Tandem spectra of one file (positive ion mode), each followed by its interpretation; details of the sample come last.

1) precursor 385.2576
++++, > 50 % | 385.2602 [C21H37O6+ (precursor)]; 123.1167 [C9H15+]; 81.0701 [C6H9+]; 125.0962 [C8H13O+]; 97.1013 [C7H13+]; 83.0858 [C6H11+]; 95.0854 [C7H11+]
+++, 15–50 % | 55.0547 [C4H7+]; 67.0547 [C5H7+]; 109.1012 [C8H13+]; 123.0805 [C8H11O+]; 107.0858 [C8H11+]; 187.1324 [C10H19O3+]; 93.0700 [C7H9+]; 133.1014 [C10H13+]; 79.0545 [C6H7+]; 99.0806 [C6H11O+]; 151.1122 [C10H15O+]
++, 4–15 % | 189.1123 [C9H17O4+]; 91.0545 [C7H7+]; 97.0649 [C6H9O+]; 245.0701
ID: Tentative composition C21H37O6+. Retention 4.8 min.

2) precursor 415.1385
++++, > 50 % | 167.0705 [C9H11O3+]; 181.0497 [C9H9O4+]
+++, 15–50 % | 107.0493 [C7H7O+]; 233.0813 [C13H13O4+]; 387.1434 [C21H23O7+ loss of CO]; 201.0544 [C12H9O3+]
++, 4–15 % | 89.0598 [C4H9O2+]; 145.0649 [C10H9O+]; 205.0867 [C12H13O3+]; 107.0856 [C8H11+]; 195.0657 [C10H11O4+]; 123.0807 [C8H11O+]; 79.0544 [C6H7+]; 99.0441 [C5H7O2+]; 123.0439 [C7H7O2+]; 95.0493 [C6H7O+]; 125.0599 [C7H9O2+]; 95.0855 [C7H11+]; 415.1403 [C22H23O8+ (precursor)]; 81.0701 [C6H9+]; 135.0803 [C9H11O+]; 125.0963 [C8H13O+]
ID: The ion is C22H23O8+. Retention 3.5 min.

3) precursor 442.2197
++++, > 50 % | 184.0735 [C5H15NO4P+]; 104.1071 [C5H14NO+]
++, 4–15 % | 86.0966 [C5H12N+]; 442.2229 [C18H37NO9P+ (precursor)]; 70.0656 [C4H8N+]; 124.9998 [C2H6O4P+]
+, ≤ 4 % | 60.0813; 112.0869; 123.0441; 181.0497; 424.2079; 185.0766; 81.0701; 241.1448; 109.0651; 139.1120; 97.0649; 105.1106; 301.1335
ID: C18H37NO9P+; most likely C18H36NO9P as [M+H]+. No structure assigned. Retention 3.0 min.

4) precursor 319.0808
++++, > 50 % | 167.0340 [C8H7O4+]
+++, 15–50 % | 147.0441 [C9H7O2+]; 196.1334; 123.0441 [C7H7O2+]
++, 4–15 % | 165.0548 [C9H9O3+]; 60.0448; 197.1369; 197.0445 [C9H9O5+]; 168.0368
+, ≤ 4 % | 179.0340; 99.0440; 119.0494; 109.0649; 301.1425; 135.0806; 149.0962; 96.0808; 319.0790 [C16H15O7+ (precursor)]; 81.0701; 93.0698; 107.0853; 125.0960
ID: C16H15O7+; most likely C16H14O7 as [M+H]+. No structure assigned. Likely class: Flavonoids. Retention 3.2 min.
Candidates for C16H14O7 [M+H]+, with the chance of each: O=Cc1c(O)cc(O)c2c1OC(c1ccc(O)c(O)c1)C(O)C2 0.20; O=Cc1c(O)cc2c(c1O)CC(O)C(c1ccc(O)c(O)c1)O2 0.18; Oc1ccc(C2Oc3cc4c(c(O)c3CC2O)OCO4)cc1O (in silico) 0.06; not listed 0.56

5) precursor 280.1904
++++, > 50 % | 280.1903 [C16H26NO3+ (precursor)]
+++, 15–50 % | 154.1230 [C9H16NO+]; 81.0702 [C6H9+]; 172.1332 [C9H18NO2+]; 109.0889; 109.0650 [C7H9O+]; 95.0857 [C7H11+]; 109.1012 [C8H13+]; 108.0806 [C7H10N+]
++, 4–15 % | 137.0961 [C9H13O+]; 135.0803 [C9H11O+]; 107.0857 [C8H11+]; 262.2166; 67.0544 [C5H7+]; 93.0698 [C7H9+]; 133.1009 [C10H13+]; 119.0854 [C9H11+]; 99.0438 [C5H7O2+]; 195.1012 [C11H15O3+ loss of C5H11N]; 123.0803 [C8H11O+]; 95.0491 [C6H7O+]; 262.1811 [C16H24NO2+ loss of H2O]
ID: The ion is C16H26NO3+. Retention 4.1 min.

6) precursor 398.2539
++++, > 50 % | 95.0492 [C6H7O+]; 228.1595 [C12H22NO3+]
+++, 15–50 % | 398.2568 [C21H36NO6+ (precursor)]; 153.0912 [C9H13O2+]; 380.2445 [C21H34NO5+ loss of H2O]; 109.0649 [C7H9O+]; 99.0441 [C5H7O2+]; 125.0961 [C8H13O+]; 95.0855 [C7H11+]; 209.1167 [C12H17O3+]; 93.0700 [C7H9+]; 123.0806 [C8H11O+]; 70.0655 [C4H8N+]; 107.0855 [C8H11+]; 135.0805 [C9H11O+]
++, 4–15 % | 83.0494 [C5H7O+]; 198.1489 [C11H20NO2+]; 111.0804 [C7H11O+]; 81.0701 [C6H9+]; 109.1012 [C8H13+]; 200.1650 [C11H22NO2+]; 210.1488 [C12H20NO2+]
ID: Formula only (level 4): C21H35NO6, [M+H]+. Retention 3.9 min.

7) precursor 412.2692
++++, > 50 % | 149.0599 [C9H9O2+]
+++, 15–50 % | 222.1492 [C13H20NO2+]; 99.0440 [C5H7O2+]; 412.2750; 240.1594 [C13H22NO3+]; 394.2594 [C22H36NO5+ loss of H2O]; 89.0598; 125.0966 [C8H13O+]; 115.0388 [C5H7O3+]
++, 4–15 % | 223.1330 [C13H19O3+]; 204.1382 [C13H18NO+]; 95.0855 [C7H11+]; 105.0335 [C7H5O+]; 107.0855 [C8H11+]; 123.0804 [C8H11O+]; 172.1333 [C9H18NO2+]; 81.0702 [C6H9+]; 124.1119 [C8H14N+]; 97.1015 [C7H13+]; 141.0910 [C8H13O2+]; 93.0700 [C7H9+]; 205.1224 [C13H17O2+]
ID: Tentative composition C22H38NO6+. Retention 4.5 min.

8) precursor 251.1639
++++, > 50 % | 251.1636 [C15H23O3+ (precursor)]; 165.1275; 59.0496 [C3H7O+]; 81.0700 [C6H9+]; 107.0855 [C8H11+]
+++, 15–50 % | 95.0854 [C7H11+]; 147.1172 [C11H15+]; 93.0700 [C7H9+]; 121.1010 [C9H13+]; 109.0648 [C7H9O+]; 109.1013 [C8H13+]; 233.1537 [C15H21O2+ loss of H2O]; 99.0805; 125.0960 [C8H13O+]; 105.0335 [C7H5O+]; 123.0804 [C8H11O+]; 105.0701 [C8H9+]; 71.0494 [C4H7O+]; 111.0803 [C7H11O+]; 191.1430 [C13H19O+ loss of C2H4O2]; 135.0806 [C9H11O+]; 233.1897
ID: Level 3: related to the [M+H]+ ion of 1-methyl-4-(6-methylhept-5-en-2-yl)-2,3-dioxabicyclo[2.2.2]oct-5-ene, CC(C)=CCCC(C)C12C=CC(C)(CC1)OO2, with +O -H2 (+13.9793 Da). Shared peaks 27, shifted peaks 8. That gives C15H22O3 ([M+H]+). Treat the relationship as a lead only. Retention 4.3 min.

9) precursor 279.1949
++++, > 50 % | 153.0911 [C9H13O2+]; 81.0701 [C6H9+]; 95.0856 [C7H11+]; 67.0546 [C5H7+]; 109.1012 [C8H13+]; 279.1955 [C17H27O3+ (precursor)]
+++, 15–50 % | 93.0699 [C7H9+]; 107.0856 [C8H11+]; 79.0544 [C6H7+]; 121.1012 [C9H13+]; 133.1012 [C10H13+]; 55.0547 [C4H7+]; 123.1167 [C9H15+]; 97.1012 [C7H13+]; 135.1168 [C10H15+]; 261.1855 [C17H25O2+ loss of H2O]; 135.0804 [C9H11O+]; 119.0859 [C9H11+]; 83.0857 [C6H11+]; 69.0701 [C5H9+]; 145.1014 [C11H13+]
++, 4–15 % | 149.0962 [C10H13O+]
ID: Level 3: related to FA 18:4, with +O -CH2 (+1.9793 Da). 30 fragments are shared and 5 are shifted. Formula C17H26O3, [M+H]+. The formula is firmer than the structure. Retention 4.9 min.

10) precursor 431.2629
++++, > 50 % | 133.1012 [C10H13+]; 97.1012 [C7H13+]; 125.0960 [C8H13O+]; 107.0854 [C8H11+]; 151.1118 [C10H15O+]
+++, 15–50 % | 81.0700 [C6H9+]; 109.1012 [C8H13+]; 161.0963 [C11H13O+]; 55.0548 [C4H7+]; 91.0543 [C7H7+]; 79.0546 [C6H7+]; 189.1124 [C9H17O4+]; 67.0546 [C5H7+]; 83.0857 [C6H11+]; 215.1279 [C11H19O4+]; 105.0699 [C8H9+]; 93.0698 [C7H9+]; 179.1069 [C11H15O2+]; 85.0650 [C5H9O+]
++, 4–15 % | 95.0493 [C6H7O+]; 169.1225 [C10H17O2+]; 413.2523 [C22H37O7+ loss of H2O]
ID: C22H39O8+; most likely C22H38O8 as [M+H]+. No structure assigned. Retention 4.2 min.

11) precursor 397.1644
++++, > 50 % | 245.1171 [C15H17O3+]; 123.0440 [C7H7O2+]; 175.0389 [C10H7O3+]
+++, 15–50 % | 397.1680 [C23H25O6+ (precursor)]; 81.0701 [C6H9+]; 327.0858 [C18H15O6+ loss of C5H10]; 147.0443 [C9H7O2+]; 99.0439 [C5H7O2+]; 151.0751 [C9H11O2+]; 109.1015 [C8H13+]; 93.0700 [C7H9+]; 177.0548 [C10H9O3+]; 209.1165 [C12H17O3+]; 125.0963 [C8H13O+]; 139.0753 [C8H11O2+]; 95.0858 [C7H11+]; 89.0599; 165.0548 [C9H9O3+]; 107.0856 [C8H11+]; 109.0650 [C7H9O+]; 217.1075 [C10H17O5+]; 83.0858 [C6H11+]
ID: Level 4: C23H25O6+. Retention 4.5 min.

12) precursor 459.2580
++++, > 50 % | 133.1012 [C10H13+]; 125.0961 [C8H13O+]; 97.1012 [C7H13+]
+++, 15–50 % | 151.1118 [C10H15O+]; 189.1122 [C9H17O4+]; 109.1012 [C8H13+]; 107.0855 [C8H11+]; 227.1278 [C12H19O4+]; 215.1277 [C11H19O4+]; 161.0960 [C11H13O+]; 179.1066 [C11H15O2+]; 91.0543 [C7H7+]; 459.2619 [C23H39O9+ (precursor)]; 67.0547 [C5H7+]; 83.0856 [C6H11+]; 93.0699 [C7H9+]; 253.1436 [C14H21O4+]; 81.0701 [C6H9+]
++, 4–15 % | 105.0699 [C8H9+]; 271.1538 [C14H23O5+]; 55.0547 [C4H7+]; 245.1382 [C12H21O5+]
ID: Tentative composition C23H39O9+. Retention 4.4 min.

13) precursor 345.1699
++++, > 50 % | 137.0598 [C8H9O2+]
+++, 15–50 % | 163.0755 [C10H11O2+]; 181.0494 [C9H9O4+]; 133.0650 [C9H9O+]; 182.0531
++, 4–15 % | 99.0441 [C5H7O2+]; 191.0703 [C11H11O3+]; 313.1072; 131.0491 [C9H7O+]; 105.0700 [C8H9+]; 135.0804 [C9H11O+]; 151.0752 [C9H11O2+]; 95.0491 [C6H7O+]; 146.0413; 123.0439 [C7H7O2+]; 111.0441 [C6H7O2+]; 71.0494 [C4H7O+]; 197.0451 [C9H9O5+]; 175.0756 [C11H11O2+]; 95.0857 [C7H11+]; 121.0650 [C8H9O+]; 123.0806 [C8H11O+]
ID: C20H25O5+; most likely C20H24O5 as [M+H]+. No structure assigned. Retention 3.1 min.
Candidates for C20H26O6 [M+H-H2O]+, with the chance of each: Secoisolariciresinol, COc1cc(CC(CO)C(CO)Cc2ccc(O)c(OC)c2)ccc1O 0.12; not listed 0.88

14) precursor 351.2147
++++, > 50 % | 351.2151 [C20H31O5+ (precursor)]
++, 4–15 % | 99.0440 [C5H7O2+]; 125.0957 [C8H13O+]; 107.0855 [C8H11+]; 135.1167 [C10H15+]; 333.2051 [C20H29O4+ loss of H2O]; 81.0700 [C6H9+]; 95.0854 [C7H11+]; 149.0597 [C9H9O2+]; 121.1014 [C9H13+]
+, ≤ 4 % | 71.0857 [C5H11+]; 93.0699 [C7H9+]; 315.1950 [C20H27O3+ loss of 2 H2O]; 149.0961 [C10H13O+]; 109.1013 [C8H13+]; 153.0909 [C9H13O2+]; 123.0797 [C8H11O+]; 105.0336 [C7H5O+]; 111.0804 [C7H11O+]; 119.0854 [C9H11+]; 151.1115 [C10H15O+]; 97.0647 [C6H9O+]
ID: C20H31O5+; most likely C20H30O5 as [M+H]+. No structure assigned. Retention 4.8 min.

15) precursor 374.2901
++++, > 50 % | 311.2214 [C18H31O4+ loss of C2H9NO]; 211.1691 [C13H23O2+]; 127.1122 [C8H15O+]; 293.2103 [C18H29O3+ loss of C2H11NO2]; 193.1588 [C13H21O+]; 99.0438 [C5H7O2+]; 107.0856 [C8H11+]; 123.0804 [C8H11O+]; 125.0961 [C8H13O+]; 119.0858 [C9H11+]; 95.0855 [C7H11+]; 161.0962 [C11H13O+]; 133.1014 [C10H13+]; 149.0964 [C10H13O+]; 81.0701 [C6H9+]; 109.1013 [C8H13+]; 175.1480 [C13H19+]; 163.1117 [C11H15O+]; 121.1013 [C9H13+]; 93.0700 [C7H9+]; 155.1070 [C9H15O2+]; 147.1169 [C11H15+]
ID: Level 4: C20H40NO5+. Retention 4.0 min.

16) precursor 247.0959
++++, > 50 % | 217.0862 [C13H13O3+ loss of CH2O]; 150.0664; 159.0806 [C11H11O+ loss of C3H4O3]; 187.0755 [C12H11O2+ loss of C2H4O2]
+++, 15–50 % | 247.0959 [C14H15O4+ (precursor)]; 131.0856 [C10H11+]; 149.0586
++, 4–15 % | 187.1116; 215.0706 [C13H11O3+ loss of CH4O]; 189.0913 [C12H13O2+ loss of C2H2O2]; 157.0649 [C11H9O+ loss of C3H6O3]; 129.0699 [C10H9+]; 99.0440 [C5H7O2+]; 156.0570 [C11H8O+•]; 219.1016 [C13H15O3+ loss of CO]; 144.0569; 229.1227; 159.1167 [C12H15+ loss of C2O4]; 71.0859; 202.0628; 218.0909; 161.0966 [C11H13O+ loss of C3H2O3]
ID: The ion is C14H15O4+. This ion alone may not settle the call. Retention 3.2 min.

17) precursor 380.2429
++++, > 50 % | 126.0914 [C7H12NO+]
+++, 15–50 % | 380.2475 [C21H34NO5+ (precursor)]; 252.1591 [C14H22NO3+]; 208.1332 [C12H18NO2+]; 362.2340 [C21H32NO4+ loss of H2O]
++, 4–15 % | 109.0649 [C7H9O+]; 135.0806 [C9H11O+]; 190.1230 [C12H16NO+]; 234.1492 [C14H20NO2+]; 123.0418; 149.0961 [C10H13O+]; 125.0962 [C8H13O+]; 99.0442 [C5H7O2+]; 121.1011 [C9H13+]; 107.0853 [C8H11+]; 95.0855 [C7H11+]; 153.0918 [C9H13O2+]; 93.0700 [C7H9+]; 109.1012 [C8H13+]; 81.0700 [C6H9+]; 206.1541 [C13H20NO+]; 150.0918 [C9H12NO+]
ID: Tentative composition C21H34NO5+. Retention 4.2 min.

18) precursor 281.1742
++++, > 50 % | 127.1118 [C8H15O+]; 281.1745 [C16H25O4+ (precursor)]; 177.0913 [C11H13O2+]
+++, 15–50 % | 155.1068 [C9H15O2+]; 211.0757; 71.0495 [C4H7O+]; 245.1538 [C16H21O2+ loss of 2 H2O]; 195.1012 [C11H15O3+ loss of C5H10O]; 263.1640 [C16H23O3+ loss of H2O]; 135.0805 [C9H11O+]; 159.0804; 81.0701 [C6H9+]; 151.1118 [C10H15O+]; 109.1013 [C8H13+]; 109.0647 [C7H9O+]; 95.0857 [C7H11+]; 107.0858 [C8H11+]; 123.0802 [C8H11O+]
++, 4–15 % | 131.0859 [C10H11+]; 175.1118 [C12H15O+]; 93.0701 [C7H9+]; 99.0805 [C6H11O+]
ID: The ion is C16H25O4+. Retention 4.0 min.

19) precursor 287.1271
++++, > 50 % | 227.1069 [C15H15O2+ loss of C2H4O2]; 255.1015 [C16H15O3+ loss of CH4O]; 195.0805 [C14H11O+ loss of C3H8O3]
+++, 15–50 % | 163.0755 [C10H11O2+]; 287.1242; 149.0598 [C9H9O2+]; 223.0757 [C15H11O2+ loss of C2H8O2]; 167.0855 [C13H11+]; 137.0598 [C8H9O2+]; 151.0755 [C9H11O2+]
++, 4–15 % | 135.0805 [C9H11O+]; 121.0649 [C8H9O+]; 209.0961 [C15H13O+ loss of C2H6O3]; 212.0834; 228.1106; 131.0492 [C9H7O+]; 256.1058; 109.0649 [C7H9O+]; 165.0910 [C10H13O2+]; 70.0654; 240.0783; 237.0916 [C16H13O2+ loss of CH6O2]
ID: The ion is C17H19O4+. Retention 3.0 min.

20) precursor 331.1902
++++, > 50 % | 203.1068 [C13H15O2+]; 331.1900 [C20H27O4+ (precursor)]
++, 4–15 % | 81.0701 [C6H9+]; 95.0856 [C7H11+]; 227.1431 [C16H19O+]; 161.0963 [C11H13O+]; 159.1169 [C12H15+]; 59.0496 [C3H7O+]; 145.0651 [C10H9O+]; 313.2205; 204.1106; 119.0858 [C9H11+]; 313.1791 [C20H25O3+ loss of H2O]; 147.1170 [C11H15+]; 285.1850 [C19H25O2+ loss of CH2O2]; 135.0806 [C9H11O+]; 107.0855 [C8H11+]; 215.1066 [C14H15O2+]; 60.0448; 109.0650 [C7H9O+]; 111.0806 [C7H11O+]; 137.0600 [C8H9O2+]
ID: The ion is C20H27O4+. Likely class: Prenol lipids. Retention 4.6 min.

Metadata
Instrument: Q Exactive
Run type: blank
Method: C18 RP-UHPLC Q Exactive positive
Data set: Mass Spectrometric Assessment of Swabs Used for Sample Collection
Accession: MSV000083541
